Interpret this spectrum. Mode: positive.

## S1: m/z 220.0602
m/z 220.0603: 100% precursor / 218.1122: 4% / 203.0585: 4% C11H9NO3+• / 202.0496: 12% C11H8NO3+ (H2O lost) / 194.1141: 4% / 192.0652: 4% C10H10NO3+ (CO lost) / 174.0903: 5% / 174.0553: 19% C10H8NO2+ (CH2O2 lost) / 162.0918: 5% / 160.0596: 5% / 160.0388: 5% C9H6NO2+ (C2H4O2 lost) / 152.0347: 5% C7H6NO3+ (C4H4O lost) / 150.0535: 13% C8H8NO2+ (C3H2O2 lost) / 149.0463: 5% C8H7NO2+• / 148.0636: 5% / 146.0598: 19% C9H8NO+ (C2H2O3 lost) / 136.0777: 4% / 134.0603: 11% C8H8NO+ (C3H2O3 lost) / 133.0520: 8% C8H7NO+• / 132.0429: 5% C8H6NO+ (C3H4O3 lost) / 126.0271: 4% / 125.0238: 6% C6H5O3+ (C5H5NO lost) / 124.0421: 4% / 122.0594: 27% C7H8NO+ (C4H2O3 lost) / 118.0624: 10% / 96.0434: 7% C5H6NO+ / 93.0574: 4% C6H7N+•
Interpretation: Ion formula probably C11H10NO4+. This ion alone may not settle the call. Eluted at 21 s.

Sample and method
Source given for the study: food metagenome
MS platform: maXis
Study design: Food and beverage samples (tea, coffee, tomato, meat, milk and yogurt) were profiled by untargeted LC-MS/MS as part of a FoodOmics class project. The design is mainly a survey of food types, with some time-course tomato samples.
Sample: method: C18 reversed-phase UHPLC, maXis Impact, positive mode; extract: ethanol
Dataset: Sytem wide MS class 2018 FoodOmics - Full
Accession: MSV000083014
